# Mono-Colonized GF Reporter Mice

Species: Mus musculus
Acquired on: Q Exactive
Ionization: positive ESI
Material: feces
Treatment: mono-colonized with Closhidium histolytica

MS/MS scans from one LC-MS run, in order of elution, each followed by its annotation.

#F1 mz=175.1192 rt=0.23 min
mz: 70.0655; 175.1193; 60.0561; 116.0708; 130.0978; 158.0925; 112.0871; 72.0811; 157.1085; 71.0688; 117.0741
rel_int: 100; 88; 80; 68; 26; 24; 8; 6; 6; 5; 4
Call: [M+H]+, C6H14N4O2, N=C(N)NCCCC(N)C(=O)O, Arginine [level 2]. Belongs to Organic acids and derivatives / Carboxylic acids and derivatives.
Assigned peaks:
70.0655 C4H8N+
72.0811 C4H10N+
112.0871 C5H10N3+ (CH5NO2 lost)
116.0708 C5H10NO2+ from *CCCC(N)C(=O)O
130.0978 C5H12N3O+ (CH3NO lost)
157.1085 C6H13N4O+ (H2O lost)
158.0925 C6H12N3O2+ (NH3 lost)
175.1193 C6H15N4O2+ (precursor)

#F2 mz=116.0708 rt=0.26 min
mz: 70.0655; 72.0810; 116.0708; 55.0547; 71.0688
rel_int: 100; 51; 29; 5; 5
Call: Composition C5H10NO2+; not identified further. Class: Carboxylic acids and derivatives. May be an in-source fragment.
Assigned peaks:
55.0547 C4H7+ (CH3NO2 lost)
70.0655 C4H8N+ (CH2O2 lost)
72.0810 C4H10N+ (CO2 lost)
116.0708 C5H10NO2+ (precursor)

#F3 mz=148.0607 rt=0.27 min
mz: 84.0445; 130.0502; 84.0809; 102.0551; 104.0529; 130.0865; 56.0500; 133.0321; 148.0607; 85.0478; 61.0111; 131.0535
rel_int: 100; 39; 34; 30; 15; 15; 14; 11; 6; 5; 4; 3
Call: C5H9NO4, seen as [M+H]+; assigned to glutamic acid, NC(CCC(=O)O)C(=O)O. Class: Carboxylic acids and derivatives.
Chance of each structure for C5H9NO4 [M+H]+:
glutamic acid, NC(CCC(=O)O)C(=O)O: 0.99
something else: 0.01
Assigned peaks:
56.0500 C3H6N+ (C2H4O4 lost)
84.0445 C4H6NO+ (CH2O2 + H2O lost)
102.0551 C4H8NO2+ (CH2O2 lost)
130.0502 C5H8NO3+ (H2O lost)
148.0607 C5H10NO4+ (precursor)

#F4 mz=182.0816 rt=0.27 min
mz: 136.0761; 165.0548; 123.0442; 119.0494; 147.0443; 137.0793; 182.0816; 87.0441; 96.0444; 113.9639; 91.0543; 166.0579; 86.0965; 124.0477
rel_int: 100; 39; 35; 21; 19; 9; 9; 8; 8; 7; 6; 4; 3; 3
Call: Putatively Tyrosine (C9H11NO3, [M+H]+): NC(Cc1ccc(O)cc1)C(=O)O Stereochemistry is not determined. Compound class: Organic acids and derivatives / Carboxylic acids and derivatives.
Assigned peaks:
91.0543 C7H7+ (C2H5NO3 lost)
119.0494 C8H7O+ (CH5NO2 lost)
123.0442 C7H7O2+ (C2H5NO lost)
136.0761 C8H10NO+ (CH2O2 lost)
147.0443 C9H7O2+ (H2O + NH3 lost)
165.0548 C9H9O3+ (NH3 lost)
182.0816 C9H12NO3+ (precursor)

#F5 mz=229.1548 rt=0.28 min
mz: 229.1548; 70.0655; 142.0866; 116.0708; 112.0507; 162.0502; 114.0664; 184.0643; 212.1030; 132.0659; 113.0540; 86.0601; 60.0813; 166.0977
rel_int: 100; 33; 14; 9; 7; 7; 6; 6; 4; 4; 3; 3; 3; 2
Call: Composition C11H21N2O3+; not identified further.
Chance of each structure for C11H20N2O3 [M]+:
Tmap, CC(C(=O)N1CCCC1C(=O)[O-])[N+](C)(C)C: 0.11
something else: 0.89
Assigned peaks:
60.0813 C3H10N+
70.0655 C4H8N+
86.0601 C4H8NO+
116.0708 C5H10NO2+
132.0659 C5H10NO3+ (C6H11N lost)
142.0866 C7H12NO2+ (C4H9NO lost)
229.1548 C11H21N2O3+ (precursor)

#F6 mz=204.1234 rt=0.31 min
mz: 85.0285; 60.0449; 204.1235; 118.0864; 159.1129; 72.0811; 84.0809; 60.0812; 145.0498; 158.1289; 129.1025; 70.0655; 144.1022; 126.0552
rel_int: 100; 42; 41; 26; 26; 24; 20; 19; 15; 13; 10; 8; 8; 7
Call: Composition C9H18NO4+; not identified further.
Assigned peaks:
60.0449 C2H6NO+
60.0812 C3H10N+
70.0655 C4H8N+
72.0811 C4H10N+
84.0809 C5H10N+
85.0285 C4H5O2+
118.0864 C5H12NO2+ (C4H6O2 lost)
126.0552 C6H8NO2+ (C3H10O2 lost)
144.1022 C7H14NO2+ (C2H4O2 lost)
145.0498 C6H9O4+ (C3H9N lost)
204.1235 C9H18NO4+ (precursor)

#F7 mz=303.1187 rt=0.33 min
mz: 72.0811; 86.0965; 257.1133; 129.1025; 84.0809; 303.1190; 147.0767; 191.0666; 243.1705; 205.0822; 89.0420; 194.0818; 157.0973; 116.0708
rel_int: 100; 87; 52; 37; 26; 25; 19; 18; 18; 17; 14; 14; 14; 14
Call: C12H19N2O7+; most likely C12H18N2O7 as [M+H]+. No structure assigned.
Assigned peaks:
72.0811 C4H10N+
84.0809 C5H10N+
86.0965 C5H12N+
116.0708 C5H10NO2+
129.1025 C6H13N2O+
147.0767 C5H11N2O3+
157.0973 C7H13N2O2+
191.0666 C6H11N2O5+
194.0818 C10H12NO3+
205.0822 C7H13N2O5+ (C5H6O2 lost)
257.1133 C11H17N2O5+ (CH2O2 lost)
303.1190 C12H19N2O7+ (precursor)

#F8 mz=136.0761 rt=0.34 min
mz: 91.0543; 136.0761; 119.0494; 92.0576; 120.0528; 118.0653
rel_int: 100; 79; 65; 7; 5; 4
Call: Composition C8H10NO+; not identified further.
Assigned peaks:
91.0543 C7H7+ (CH3NO lost)
118.0653 C8H8N+ (H2O lost)
119.0494 C8H7O+ (NH3 lost)
136.0761 C8H10NO+ (precursor)

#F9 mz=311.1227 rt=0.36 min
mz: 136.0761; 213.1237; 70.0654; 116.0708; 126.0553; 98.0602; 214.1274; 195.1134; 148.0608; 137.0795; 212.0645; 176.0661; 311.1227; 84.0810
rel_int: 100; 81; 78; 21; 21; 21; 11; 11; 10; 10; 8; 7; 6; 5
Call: C14H19N2O6+; most likely C14H18N2O6 as [M+H]+. No structure assigned. Class: Carboxylic acids and derivatives.
Chance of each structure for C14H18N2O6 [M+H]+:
tyrosylglutamic acid, NC(Cc1ccc(O)cc1)C(=O)NC(CCC(=O)O)C(=O)O: 0.49
something else: 0.51
Assigned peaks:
70.0654 C4H8N+
84.0810 C5H10N+
98.0602 C5H8NO+
116.0708 C5H10NO2+
126.0553 C6H8NO2+
136.0761 C8H10NO+
148.0608 C5H10NO4+
195.1134 C10H15N2O2+
213.1237 C10H17N2O3+ (C4H2O3 lost)
311.1227 C14H19N2O6+ (precursor)

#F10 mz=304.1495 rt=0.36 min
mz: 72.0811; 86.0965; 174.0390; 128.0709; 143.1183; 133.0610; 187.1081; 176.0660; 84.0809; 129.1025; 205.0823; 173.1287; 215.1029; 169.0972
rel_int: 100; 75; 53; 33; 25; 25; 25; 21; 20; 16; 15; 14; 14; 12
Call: C12H22N3O6+; most likely C12H21N3O6 as [M+H]+. No structure assigned.
Assigned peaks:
72.0811 C4H10N+
84.0809 C5H10N+
86.0965 C5H12N+
128.0709 C6H10NO2+
129.1025 C6H13N2O+
133.0610 C4H9N2O3+
143.1183 C7H15N2O+
169.0972 C8H13N2O2+
173.1287 C8H17N2O2+
176.0660 C5H10N3O4+
187.1081 C8H15N2O3+
205.0823 C7H13N2O5+ (C5H9NO lost)
215.1029 C9H15N2O4+ (C3H7NO2 lost)

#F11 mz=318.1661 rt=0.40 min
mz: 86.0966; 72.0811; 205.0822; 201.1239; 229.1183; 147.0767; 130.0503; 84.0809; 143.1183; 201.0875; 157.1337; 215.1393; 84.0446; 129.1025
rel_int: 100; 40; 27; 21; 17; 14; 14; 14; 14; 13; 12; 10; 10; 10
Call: C13H24N3O6+; most likely C13H23N3O6 as [M+H]+. No structure assigned.
Assigned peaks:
72.0811 C4H10N+
84.0446 C4H6NO+
84.0809 C5H10N+
86.0966 C5H12N+
129.1025 C6H13N2O+
130.0503 C5H8NO3+
143.1183 C7H15N2O+
147.0767 C5H11N2O3+
157.1337 C8H17N2O+
201.0875 C8H13N2O4+
201.1239 C9H17N2O3+
205.0822 C7H13N2O5+
215.1393 C10H19N2O3+
229.1183 C10H17N2O4+ (C3H7NO2 lost)

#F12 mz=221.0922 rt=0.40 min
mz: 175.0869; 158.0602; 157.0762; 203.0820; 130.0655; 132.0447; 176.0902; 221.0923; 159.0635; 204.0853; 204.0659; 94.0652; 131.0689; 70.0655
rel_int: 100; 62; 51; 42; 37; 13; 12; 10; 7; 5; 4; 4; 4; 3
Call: C11H13N2O3+; most likely C11H12N2O3 as [M+H]+. No structure assigned.
Chance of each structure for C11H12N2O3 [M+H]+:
Oxindolylalanine, NC(CC1C(=O)Nc2ccccc21)C(=O)O: 0.38
2-amino-3-(3-hydroxyindol-3-yl)propanoic acid, NC(CC1(O)C=Nc2ccccc21)C(=O)O: 0.06
O=CC1CC2(O)c3ccccc3NC2(O)N1: 0.04
something else: 0.52
Assigned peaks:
130.0655 C9H8N+ (C2H5NO3 lost)
132.0447 C8H6NO+ (C3H7NO2 lost)
157.0762 C10H9N2+ (CH2O2 + H2O lost)
158.0602 C10H8NO+ (CH5NO2 lost)
175.0869 C10H11N2O+ (CH2O2 lost)
203.0820 C11H11N2O2+ (H2O lost)
204.0659 C11H10NO3+ (NH3 lost)
221.0923 C11H13N2O3+ (precursor)

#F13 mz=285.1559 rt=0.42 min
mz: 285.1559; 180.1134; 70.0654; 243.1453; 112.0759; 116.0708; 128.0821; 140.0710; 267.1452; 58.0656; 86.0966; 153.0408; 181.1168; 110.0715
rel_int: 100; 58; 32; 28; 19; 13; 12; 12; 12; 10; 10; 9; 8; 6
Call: C12H21N4O4+; most likely C12H20N4O4 as [M+H]+. No structure assigned. Class: Carboxylic acids and derivatives.
Assigned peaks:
58.0656 C3H8N+
70.0654 C4H8N+
86.0966 C5H12N+
110.0715 C5H8N3+
112.0759 C6H10NO+
116.0708 C5H10NO2+
128.0821 C5H10N3O+
140.0710 C7H10NO2+
153.0408 C5H5N4O2+
180.1134 C9H14N3O+
243.1453 C10H19N4O3+ (C2H2O lost)
267.1452 C12H19N4O3+ (H2O lost)
285.1559 C12H21N4O4+ (precursor)

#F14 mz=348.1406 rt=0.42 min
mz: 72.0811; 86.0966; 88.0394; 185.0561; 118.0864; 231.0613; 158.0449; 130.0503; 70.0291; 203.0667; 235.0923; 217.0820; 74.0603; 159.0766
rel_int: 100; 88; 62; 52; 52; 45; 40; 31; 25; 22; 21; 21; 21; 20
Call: C13H22N3O8+; most likely C13H21N3O8 as [M+H]+. No structure assigned.
Chance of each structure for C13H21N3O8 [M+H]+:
Asp-Asp-Val, CC(C)C(NC(=O)C(CC(=O)O)NC(=O)C(N)CC(=O)O)C(=O)O: 0.47
something else: 0.53
Assigned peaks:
70.0291 C3H4NO+
72.0811 C4H10N+
74.0603 C3H8NO+
86.0966 C5H12N+
88.0394 C3H6NO2+
118.0864 C5H12NO2+
130.0503 C5H8NO3+
158.0449 C6H8NO4+
159.0766 C6H11N2O3+
185.0561 C7H9N2O4+
203.0667 C7H11N2O5+
217.0820 C8H13N2O5+
231.0613 C8H11N2O6+
235.0923 C8H15N2O6+

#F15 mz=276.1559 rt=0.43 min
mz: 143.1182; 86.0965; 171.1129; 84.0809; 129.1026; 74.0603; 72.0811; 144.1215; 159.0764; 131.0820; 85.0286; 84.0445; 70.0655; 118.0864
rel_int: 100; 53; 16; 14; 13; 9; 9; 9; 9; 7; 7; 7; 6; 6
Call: C11H22N3O5+; most likely C11H21N3O5 as [M+H]+. No structure assigned. Class: Polypeptides.
Chance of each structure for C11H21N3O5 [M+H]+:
Gly-Leu-Ser, CC(C)CC(NC(=O)CN)C(=O)NC(CO)C(=O)O: 0.15
something else: 0.85
Assigned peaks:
70.0655 C4H8N+
72.0811 C4H10N+
74.0603 C3H8NO+
84.0445 C4H6NO+
84.0809 C5H10N+
85.0286 C4H5O2+
86.0965 C5H12N+
118.0864 C5H12NO2+
129.1026 C6H13N2O+
131.0820 C5H11N2O2+
143.1182 C7H15N2O+
159.0764 C6H11N2O3+
171.1129 C8H15N2O2+

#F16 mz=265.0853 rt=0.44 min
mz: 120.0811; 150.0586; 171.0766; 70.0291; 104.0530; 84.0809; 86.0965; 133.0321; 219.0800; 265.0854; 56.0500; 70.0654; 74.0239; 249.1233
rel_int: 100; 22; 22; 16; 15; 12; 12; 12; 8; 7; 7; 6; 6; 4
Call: C9H17N2O5S+; most likely C9H16N2O5S as [M+H]+. No structure assigned.
Chance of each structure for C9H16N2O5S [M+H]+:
CSCCC(NC(=O)CC(N)C(=O)O)C(=O)O: 0.38
Asp-Met, CSCCC(NC(=O)C(N)CC(=O)O)C(=O)O: 0.13
Methionyl-Aspartate, CSCCC(N)C(=O)NC(CC(=O)O)C(=O)O: 0.06
something else: 0.43
Assigned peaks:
56.0500 C3H6N+
70.0291 C3H4NO+
70.0654 C4H8N+
74.0239 C2H4NO2+
84.0809 C5H10N+
86.0965 C5H12N+
104.0530 C4H10NS+
120.0811 C8H10N+
133.0321 C5H9O2S+
150.0586 C5H12NO2S+
171.0766 C7H11N2O3+ (C2H6O2S lost)
219.0800 C8H15N2O3S+ (CH2O2 lost)
265.0854 C9H17N2O5S+ (precursor)

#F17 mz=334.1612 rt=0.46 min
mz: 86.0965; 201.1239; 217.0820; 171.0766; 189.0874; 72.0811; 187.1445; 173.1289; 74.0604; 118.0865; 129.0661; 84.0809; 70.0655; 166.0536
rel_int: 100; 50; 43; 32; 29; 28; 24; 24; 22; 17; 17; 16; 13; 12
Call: C13H24N3O7+; most likely C13H23N3O7 as [M+H]+. No structure assigned.
Chance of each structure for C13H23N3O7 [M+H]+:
Ser-Glu-Val, CC(C)C(NC(=O)C(CCC(=O)O)NC(=O)C(N)CO)C(=O)O: 0.11
Glu-Val-Ser, CC(C)C(NC(=O)C(N)CCC(=O)O)C(=O)NC(CO)C(=O)O: 0.03
something else: 0.86
Assigned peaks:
70.0655 C4H8N+
72.0811 C4H10N+
74.0604 C3H8NO+
84.0809 C5H10N+
86.0965 C5H12N+
118.0865 C5H12NO2+
129.0661 C5H9N2O2+
166.0536 C11H6N2+•
171.0766 C7H11N2O3+
173.1289 C8H17N2O2+
187.1445 C9H19N2O2+
189.0874 C7H13N2O4+
201.1239 C9H17N2O3+
217.0820 C8H13N2O5+

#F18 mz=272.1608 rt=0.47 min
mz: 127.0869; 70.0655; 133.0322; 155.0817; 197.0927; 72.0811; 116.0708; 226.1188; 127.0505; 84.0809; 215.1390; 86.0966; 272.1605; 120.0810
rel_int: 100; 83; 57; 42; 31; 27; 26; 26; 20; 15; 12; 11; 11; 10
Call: C12H22N3O4+; most likely C12H21N3O4 as [M+H]+. No structure assigned.
Assigned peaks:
70.0655 C4H8N+
72.0811 C4H10N+
84.0809 C5H10N+
86.0966 C5H12N+
116.0708 C5H10NO2+
120.0810 C8H10N+
127.0505 C5H7N2O2+
127.0869 C6H11N2O+
155.0817 C7H11N2O2+
197.0927 C9H13N2O3+ (C3H9NO lost)
215.1390 C10H19N2O3+ (C2H3NO lost)
226.1188 C10H16N3O3+ (C2H6O lost)
272.1605 C12H22N3O4+ (precursor)

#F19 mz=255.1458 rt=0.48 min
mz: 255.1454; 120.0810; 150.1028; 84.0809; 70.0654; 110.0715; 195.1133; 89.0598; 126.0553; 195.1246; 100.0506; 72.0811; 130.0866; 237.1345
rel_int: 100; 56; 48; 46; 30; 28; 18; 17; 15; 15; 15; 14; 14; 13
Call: C11H19N4O3+; most likely C11H18N4O3 as [M+H]+. No structure assigned. Class: Carboxylic acids and derivatives.
Chance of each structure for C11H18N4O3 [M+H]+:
CC(=O)NC(CCCNc1ncc(C)[nH]1)C(=O)O (in silico): 0.11
something else: 0.89
Assigned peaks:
70.0654 C4H8N+
72.0811 C4H10N+
84.0809 C5H10N+
100.0506 C3H6N3O+
110.0715 C5H8N3+
120.0810 C8H10N+
126.0553 C6H8NO2+
130.0866 C6H12NO2+
150.1028 C8H12N3+
195.1133 C10H15N2O2+ (CH4N2O lost)
195.1246 C9H15N4O+ (C2H4O2 lost)
237.1345 C11H17N4O2+ (H2O lost)
255.1454 C11H19N4O3+ (precursor)

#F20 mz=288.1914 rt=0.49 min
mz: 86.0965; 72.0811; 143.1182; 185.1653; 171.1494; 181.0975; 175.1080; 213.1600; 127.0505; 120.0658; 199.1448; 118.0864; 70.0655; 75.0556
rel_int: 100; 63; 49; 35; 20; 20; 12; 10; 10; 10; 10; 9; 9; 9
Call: C13H26N3O4+; most likely C13H25N3O4 as [M+H]+. No structure assigned.
Assigned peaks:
70.0655 C4H8N+
72.0811 C4H10N+
75.0556 C2H7N2O+
86.0965 C5H12N+
118.0864 C5H12NO2+
120.0658 C4H10NO3+
127.0505 C5H7N2O2+
143.1182 C7H15N2O+
171.1494 C9H19N2O+
175.1080 C7H15N2O3+
185.1653 C10H21N2O+
199.1448 C10H19N2O2+ (C3H7NO2 lost)
213.1600 C11H21N2O2+ (C2H5NO2 lost)

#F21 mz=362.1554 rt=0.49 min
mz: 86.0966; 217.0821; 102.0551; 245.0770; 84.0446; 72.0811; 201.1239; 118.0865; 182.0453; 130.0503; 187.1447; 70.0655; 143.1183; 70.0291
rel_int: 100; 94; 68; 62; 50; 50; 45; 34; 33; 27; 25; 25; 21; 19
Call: C14H24N3O8+; most likely C14H23N3O8 as [M+H]+. No structure assigned.
Chance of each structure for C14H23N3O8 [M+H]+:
Asp-Glu-Val, CC(C)C(NC(=O)C(CCC(=O)O)NC(=O)C(N)CC(=O)O)C(=O)O: 0.45
something else: 0.55
Assigned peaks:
70.0291 C3H4NO+
70.0655 C4H8N+
72.0811 C4H10N+
84.0446 C4H6NO+
86.0966 C5H12N+
102.0551 C4H8NO2+
118.0865 C5H12NO2+
130.0503 C5H8NO3+
143.1183 C7H15N2O+
182.0453 C8H8NO4+
187.1447 C9H19N2O2+
201.1239 C9H17N2O3+
217.0821 C8H13N2O5+
245.0770 C9H13N2O6+

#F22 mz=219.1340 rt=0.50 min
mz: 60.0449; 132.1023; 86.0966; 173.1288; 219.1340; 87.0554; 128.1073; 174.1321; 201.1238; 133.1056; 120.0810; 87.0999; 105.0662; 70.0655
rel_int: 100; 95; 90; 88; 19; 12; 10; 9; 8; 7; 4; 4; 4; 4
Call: [M+H]+ of Serylleucine (C9H18N2O4); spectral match. CC(C)CC(NC(=O)C(N)CO)C(=O)O Could also be Ser-Ile (CCC(C)C(NC(=O)C(N)CO)C(=O)O). Class: Organic acids and derivatives > Carboxylic acids and derivatives.
Assigned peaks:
60.0449 C2H6NO+
70.0655 C4H8N+
86.0966 C5H12N+
87.0554 C3H7N2O+
105.0662 C3H9N2O2+
128.1073 C7H14NO+ (C2H5NO3 lost)
132.1023 C6H14NO2+ (C3H5NO2 lost)
173.1288 C8H17N2O2+ (CH2O2 lost)
201.1238 C9H17N2O3+ (H2O lost)
219.1340 C9H19N2O4+ (precursor)

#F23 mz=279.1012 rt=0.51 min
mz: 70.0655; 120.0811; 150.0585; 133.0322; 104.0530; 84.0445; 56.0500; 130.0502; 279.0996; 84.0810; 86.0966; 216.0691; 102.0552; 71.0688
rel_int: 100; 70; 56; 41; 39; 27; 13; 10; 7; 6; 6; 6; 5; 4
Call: C10H18N2O5S, seen as [M+H]+; assigned to gamma-Glutamylmethionine, CSCCC(NC(=O)CCC(N)C(=O)O)C(=O)O. Class: Carboxylic acids and derivatives.
Chance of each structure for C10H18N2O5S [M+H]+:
gamma-Glutamylmethionine, CSCCC(NC(=O)CCC(N)C(=O)O)C(=O)O: 0.94
something else: 0.06
Assigned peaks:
56.0500 C3H6N+
70.0655 C4H8N+
84.0445 C4H6NO+
84.0810 C5H10N+
86.0966 C5H12N+
102.0552 C4H8NO2+ from *CCC(N)C(=O)O
104.0530 C4H10NS+
120.0811 C8H10N+
130.0502 C5H8NO3+ from *C(=O)CCC(N)C(=O)O
133.0322 C5H9O2S+ from *C(CCSC)C(=O)O
150.0585 C5H12NO2S+ from *NC(CCSC)C(=O)O
216.0691 C9H14NO3S+ (CH5NO2 lost)
279.0996 C10H19N2O5S+ (precursor)

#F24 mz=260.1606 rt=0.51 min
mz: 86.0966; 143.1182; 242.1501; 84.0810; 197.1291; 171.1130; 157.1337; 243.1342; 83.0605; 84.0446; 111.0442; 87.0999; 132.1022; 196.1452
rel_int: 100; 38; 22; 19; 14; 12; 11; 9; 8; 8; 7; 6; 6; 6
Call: C11H22N3O4+; most likely C11H21N3O4 as [M+H]+. No structure assigned. Class: Carboxylic acids and derivatives.
Chance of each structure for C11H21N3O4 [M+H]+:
Gln-Ile, CCC(C)C(NC(=O)C(N)CCC(N)=O)C(=O)O: 0.13
Gln-Leu, CC(C)CC(NC(=O)C(N)CCC(N)=O)C(=O)O: 0.04
something else: 0.83
Assigned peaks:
83.0605 C4H7N2+
84.0446 C4H6NO+
84.0810 C5H10N+
86.0966 C5H12N+
111.0442 C6H7O2+
132.1022 C6H14NO2+
143.1182 C7H15N2O+
157.1337 C8H17N2O+
171.1130 C8H15N2O2+ (C3H7NO2 lost)
196.1452 C10H18N3O+ (CH2O2 + H2O lost)
197.1291 C10H17N2O2+ (CH5NO2 lost)
242.1501 C11H20N3O3+ (H2O lost)
243.1342 C11H19N2O4+ (NH3 lost)

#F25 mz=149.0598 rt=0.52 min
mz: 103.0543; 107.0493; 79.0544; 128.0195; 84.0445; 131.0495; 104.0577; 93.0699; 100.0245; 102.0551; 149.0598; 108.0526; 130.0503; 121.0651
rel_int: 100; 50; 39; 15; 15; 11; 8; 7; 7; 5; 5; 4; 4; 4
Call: C9H9O2+; most likely C9H8O2 as [M+H]+. No structure assigned.
Assigned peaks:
79.0544 C6H7+ (C3H2O2 lost)
93.0699 C7H9+ (C2O2 lost)
103.0543 C8H7+ (CH2O2 lost)
107.0493 C7H7O+ (C2H2O lost)
121.0651 C8H9O+ (CO lost)
131.0495 C9H7O+ (H2O lost)
149.0598 C9H9O2+ (precursor)

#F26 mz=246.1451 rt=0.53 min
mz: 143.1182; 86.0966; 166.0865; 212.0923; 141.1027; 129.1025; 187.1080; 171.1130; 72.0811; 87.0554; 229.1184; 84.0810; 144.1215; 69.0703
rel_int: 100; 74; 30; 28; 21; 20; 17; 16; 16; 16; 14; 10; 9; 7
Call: C10H20N3O4+; most likely C10H19N3O4 as [M+H]+. No structure assigned. Class: Carboxylic acids and derivatives.
Assigned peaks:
69.0703 C5H9+
72.0811 C4H10N+
84.0810 C5H10N+
86.0966 C5H12N+
87.0554 C3H7N2O+
129.1025 C6H13N2O+
141.1027 C7H13N2O+
143.1182 C7H15N2O+
166.0865 C9H12NO2+ (CH8N2O2 lost)
171.1130 C8H15N2O2+ (C2H5NO2 lost)
187.1080 C8H15N2O3+ (C2H5NO lost)
229.1184 C10H17N2O4+ (NH3 lost)

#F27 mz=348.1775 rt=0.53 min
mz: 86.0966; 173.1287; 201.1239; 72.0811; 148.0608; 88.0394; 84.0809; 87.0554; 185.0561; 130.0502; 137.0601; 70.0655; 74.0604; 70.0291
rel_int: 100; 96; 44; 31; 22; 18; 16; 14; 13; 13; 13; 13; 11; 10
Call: C14H26N3O7+; most likely C14H25N3O7 as [M+H]+. No structure assigned. Class: Polypeptides.
Chance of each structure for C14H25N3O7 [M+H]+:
Leu-Ser-Glu, CC(C)CC(N)C(=O)NC(CO)C(=O)NC(CCC(=O)O)C(=O)O: 0.14
something else: 0.86
Assigned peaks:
70.0291 C3H4NO+
70.0655 C4H8N+
72.0811 C4H10N+
74.0604 C3H8NO+
84.0809 C5H10N+
86.0966 C5H12N+
87.0554 C3H7N2O+
88.0394 C3H6NO2+
130.0502 C5H8NO3+
137.0601 C8H9O2+
148.0608 C5H10NO4+
173.1287 C8H17N2O2+
185.0561 C7H9N2O4+
201.1239 C9H17N2O3+

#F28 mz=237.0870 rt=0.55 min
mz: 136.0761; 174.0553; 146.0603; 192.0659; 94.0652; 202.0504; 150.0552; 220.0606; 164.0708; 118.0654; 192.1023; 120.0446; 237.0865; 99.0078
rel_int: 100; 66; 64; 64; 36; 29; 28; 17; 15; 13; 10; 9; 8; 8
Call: Formylkynurenine, C11H12N2O4, [M+H]+, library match (level 2). SMILES NC(CC(=O)c1ccccc1NC=O)C(=O)O Regioisomers cannot be ruled out by MS2. Class: Organic oxygen compounds > Organooxygen compounds.
Assigned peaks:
94.0652 C6H8N+
99.0078 C4H3O3+
118.0654 C8H8N+
120.0446 C7H6NO+ from *c1ccccc1NC=O
136.0761 C8H10NO+
146.0603 C9H8NO+ (C2H5NO3 lost)
150.0552 C8H8NO2+ from *C(=O)c1ccccc1NC=O
164.0708 C9H10NO2+ from *CC(=O)c1ccccc1NC=O
174.0553 C10H8NO2+ (CH5NO2 lost)
192.0659 C10H10NO3+ (CH3NO lost)
202.0504 C11H8NO3+ (H2O + NH3 lost)
220.0606 C11H10NO4+ (NH3 lost)
237.0865 C11H13N2O4+ (precursor)

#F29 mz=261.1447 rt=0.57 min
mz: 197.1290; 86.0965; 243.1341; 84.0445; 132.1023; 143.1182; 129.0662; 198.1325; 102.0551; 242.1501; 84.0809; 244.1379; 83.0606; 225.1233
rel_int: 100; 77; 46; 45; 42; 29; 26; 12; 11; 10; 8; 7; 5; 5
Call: C11H21N2O5+; most likely C11H20N2O5 as [M+H]+. No structure assigned. Class: Carboxylic acids and derivatives.
Chance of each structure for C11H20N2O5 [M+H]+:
glutamylisoleucine, CCC(C)C(NC(=O)C(N)CCC(=O)O)C(=O)O: 0.43
Glu-Leu, CC(C)CC(NC(=O)C(N)CCC(=O)O)C(=O)O: 0.03
gamma-Glu-Ile, CCC(C)C(NC(=O)CCC(N)C(=O)O)C(=O)O: 0.03
something else: 0.51
Assigned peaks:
83.0606 C4H7N2+
84.0445 C4H6NO+
84.0809 C5H10N+
86.0965 C5H12N+
102.0551 C4H8NO2+
129.0662 C5H9N2O2+
132.1023 C6H14NO2+
143.1182 C7H15N2O+
197.1290 C10H17N2O2+ (CH2O2 + H2O lost)
225.1233 C11H17N2O3+ (2 H2O lost)
243.1341 C11H19N2O4+ (H2O lost)

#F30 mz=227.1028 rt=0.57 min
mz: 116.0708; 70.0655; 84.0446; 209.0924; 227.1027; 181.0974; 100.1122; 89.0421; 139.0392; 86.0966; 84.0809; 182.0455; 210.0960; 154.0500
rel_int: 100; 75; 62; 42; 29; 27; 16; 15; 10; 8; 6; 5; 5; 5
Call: Putatively PyroGlu-Pro (C10H14N2O4, [M+H]+): O=C1CCC(C(=O)N2CCCC2C(=O)O)N1. Belongs to Carboxylic acids and derivatives.
Assigned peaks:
70.0655 C4H8N+ pyrrolinium (proline/pyrrolidine immonium)
84.0446 C4H6NO+ from *C1CCC(=O)N1
84.0809 C5H10N+
86.0966 C5H12N+
116.0708 C5H10NO2+
139.0392 C7H7O3+ (C3H8N2O lost)
154.0500 C7H8NO3+ (C3H7NO lost)
181.0974 C9H13N2O2+ (CH2O2 lost)
182.0455 C8H8NO4+ (C2H7N lost)
209.0924 C10H13N2O3+ (H2O lost)
227.1027 C10H15N2O4+ (precursor)
